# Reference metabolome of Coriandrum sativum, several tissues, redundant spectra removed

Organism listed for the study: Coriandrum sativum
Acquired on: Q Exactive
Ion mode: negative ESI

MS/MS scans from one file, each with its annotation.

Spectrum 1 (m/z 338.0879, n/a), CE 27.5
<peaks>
61.9883 : 100,
217.0510 : 2,
247.0975 : 5 C14H15O4- loss of CHNO4,
275.0923 : 35,
276.0952 : 4,
280.0686 : 3,
308.0649 : 2
</peaks>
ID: Formula only (level 4): ion C15H16NO8-; adduct uncertain.

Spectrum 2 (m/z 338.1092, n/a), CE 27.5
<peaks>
59.0138 : 16 C2H3O2-,
60.0172 : 2,
61.9883 : 100,
105.0348 : 2,
133.0298 : 6 C8H5O2-,
176.0118 : 5,
177.0194 : 86 C9H5O4-,
191.0561 : 4,
192.0597 : 4
</peaks>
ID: Level 4: C12H20NO10-.

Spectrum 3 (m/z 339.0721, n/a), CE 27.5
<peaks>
105.0347 : 3 C7H5O-,
133.0297 : 8 C8H5O2-,
177.0195 : 100 C9H5O4-,
178.0229 : 5,
339.0719 : 15 C15H15O9- precursor
</peaks>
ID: [M-H]- of Esculin (C15H16O9); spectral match. O=c1ccc2cc(OC3OC(CO)C(O)C(O)C3O)c(O)cc2o1 The isomer Cichoriin (O=c1ccc2cc(O)c(OC3OC(CO)C(O)C(O)C3O)cc2o1) fits about as well.

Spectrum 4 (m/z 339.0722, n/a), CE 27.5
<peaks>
59.0138 : 3,
71.0138 : 3,
133.0299 : 2 C8H5O2-,
149.0247 : 4,
176.0116 : 11,
177.0194 : 100 C9H5O4-,
178.0228 : 5,
223.0611 : 4,
339.0721 : 22 C15H15O9- precursor
</peaks>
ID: Esculin, C15H16O9, [M-H]-, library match (level 2). SMILES O=c1ccc2cc(OC3OC(CO)C(O)C(O)C3O)c(O)cc2o1 The isomer Daphnetin-8-glucoside (O=c1ccc2ccc(O)c(OC3OC(CO)C(O)C(O)C3O)c2o1) fits about as well.

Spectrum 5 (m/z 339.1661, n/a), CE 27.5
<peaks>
59.0138 : 100 C2H3O2-,
71.0138 : 3,
85.0295 : 3,
101.0245 : 2,
177.0194 : 12 C9H5O4-,
191.0560 : 10 C7H11O6-,
192.0595 : 8,
193.0608 : 17,
279.1445 : 5 C12H23O7- loss of C2H4O2
</peaks>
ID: Ion C14H27O9-, likely [M+CH3COO]- of C12H24O7; structure open.

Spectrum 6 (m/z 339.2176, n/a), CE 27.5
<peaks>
59.0137 : 6 C2H3O2-,
61.9883 : 3,
101.0609 : 6 C5H9O2-,
102.0562 : 2,
129.0197 : 3,
155.1079 : 7 C9H15O2-,
177.0195 : 4,
178.1002 : 6,
183.0122 : 5,
191.1442 : 2,
193.1601 : 2,
209.1551 : 2,
209.1909 : 3,
219.1390 : 2,
235.1337 : 15 C14H19O3-,
237.1496 : 92 C14H21O3-,
238.1528 : 8,
251.2013 : 3,
253.1446 : 13 C14H21O4- loss of C5H10O,
261.1849 : 2,
279.1965 : 9 C17H27O3- loss of C2H4O2,
303.1968 : 3,
321.2071 : 100 C19H29O4- loss of H2O,
322.2106 : 13,
339.2170 : 12 C19H31O5- precursor
</peaks>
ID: Ion C19H31O5-, likely [M-H]- of C19H32O5; structure open.

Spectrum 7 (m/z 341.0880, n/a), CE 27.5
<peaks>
57.0345 : 28 C3H5O-,
59.0138 : 20 C2H3O2-,
61.9883 : 13,
71.0138 : 16 C3H3O2-,
89.0245 : 19 C3H5O3-,
101.0246 : 8 C4H5O3-,
109.0295 : 2,
113.0247 : 6 C5H5O3-,
119.0352 : 7 C4H7O4-,
121.0297 : 23 C7H5O2-,
134.0379 : 3,
135.0454 : 100 C8H7O2-,
136.0488 : 5,
161.0455 : 2,
179.0353 : 96 C9H7O4-,
179.0713 : 98 C10H11O3-,
180.0387 : 6,
180.0747 : 6
</peaks>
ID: Composition C15H17O9-; not identified further.

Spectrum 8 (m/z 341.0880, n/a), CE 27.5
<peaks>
57.0345 : 8 C3H5O-,
59.0138 : 46 C2H3O2-,
71.0139 : 30 C3H3O2-,
85.0295 : 4 C4H5O2-,
87.0090 : 3,
89.0245 : 35 C3H5O3-,
101.0246 : 16 C4H5O3-,
113.0247 : 13 C5H5O3-,
119.0352 : 13 C4H7O4-,
121.0298 : 7 C7H5O2-,
134.0376 : 2,
135.0454 : 98 C8H7O2-,
136.0486 : 4,
143.0356 : 4,
161.0461 : 4,
179.0352 : 100 C9H7O4-,
179.0560 : 15 C6H11O6-,
179.0716 : 27 C10H11O3-,
180.0382 : 5,
341.0848 : 9 C15H17O9- precursor
</peaks>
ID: Ion C15H17O9-, likely [M-H]- of C15H18O9; structure open.

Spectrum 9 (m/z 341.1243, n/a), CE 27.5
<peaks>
57.0345 : 29 C3H5O-,
59.0138 : 7 C2H3O2-,
71.0139 : 4 C3H3O2-,
89.0245 : 5 C3H5O3-,
101.0245 : 2,
121.0297 : 26 C7H5O2-,
135.0454 : 10 C8H7O2-,
179.0377 : 6,
179.0715 : 100 C10H11O3-,
180.0750 : 7,
341.1216 : 3 C16H21O8- precursor
</peaks>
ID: Ion C16H21O8-, likely [M-H]- of C16H22O8; structure open.
Candidates for C16H22O8 [M-H]-, with the chance of each: Myzodendrone, CC(=O)CCc1ccc(O)c(OC2OC(CO)C(O)C(O)C2O)c1 10% | CC(=O)CCc1ccc(OC2OC(CO)C(O)C(O)C2O)c(O)c1 6% | none of these 84%

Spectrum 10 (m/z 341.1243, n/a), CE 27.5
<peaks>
57.0345 : 30 C3H5O-,
59.0138 : 6 C2H3O2-,
71.0139 : 3,
89.0245 : 4 C3H5O3-,
109.0297 : 2,
121.0297 : 25 C7H5O2-,
179.0715 : 100 C10H11O3-,
180.0750 : 7,
341.1198 : 3
</peaks>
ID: Ion C16H21O8-, likely [M-H]- of C16H22O8; structure open.
Candidates for C16H22O8 [M-H]-, with the chance of each: Myzodendrone, CC(=O)CCc1ccc(O)c(OC2OC(CO)C(O)C(O)C2O)c1 10% | CC(=O)CCc1ccc(OC2OC(CO)C(O)C(O)C2O)c(O)c1 6% | none of these 84%

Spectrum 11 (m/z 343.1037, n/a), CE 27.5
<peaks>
59.0138 : 66 C2H3O2-,
71.0140 : 3,
102.9861 : 2,
113.0249 : 2,
120.9967 : 5,
121.0297 : 100 C7H5O2-,
122.0325 : 5,
130.0879 : 4,
309.1450 : 6,
326.1718 : 3
</peaks>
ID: Ion C15H19O9-, likely [M-H]- of C15H20O9; structure open.

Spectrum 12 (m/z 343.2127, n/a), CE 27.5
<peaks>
57.0345 : 3 C3H5O-,
59.0138 : 5 C2H3O2-,
69.0345 : 2 C4H5O-,
71.0138 : 2 C3H3O2-,
71.0502 : 2 C4H7O-,
83.0503 : 2 C5H7O-,
84.0218 : 3,
85.0297 : 3 C4H5O2-,
85.0660 : 2 C5H9O-,
87.0453 : 3 C4H7O2-,
95.0504 : 7 C6H7O-,
96.9602 : 5,
97.0660 : 2 C6H9O-,
113.0611 : 2 C6H9O2-,
123.0818 : 1 C8H11O-,
125.0975 : 2 C8H13O-,
127.1128 : 2 C8H15O-,
135.0816 : 1 C9H11O-,
153.0921 : 1 C9H13O2-,
167.1441 : 1 C11H19O-,
171.1028 : 19 C9H15O3-,
172.1063 : 1,
183.1387 : 3 C11H19O2-,
185.1186 : 1 C10H17O3-,
209.1184 : 4 C12H17O3-,
211.1340 : 13 C12H19O3-,
221.1181 : 1,
229.1444 : 19 C12H21O4-,
237.1495 : 9 C14H21O3-,
239.1288 : 1 C13H19O4-,
249.1500 : 3 C15H21O3- loss of C3H10O3,
267.1596 : 1 C15H23O4- loss of C3H8O2,
289.1807 : 1 C18H25O3- loss of 3 H2O,
307.1916 : 2 C18H27O4- loss of 2 H2O,
325.2022 : 7 C18H29O5- loss of H2O,
343.2125 : 100 C18H31O6- precursor
</peaks>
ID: Composition C18H31O6-; not identified further.
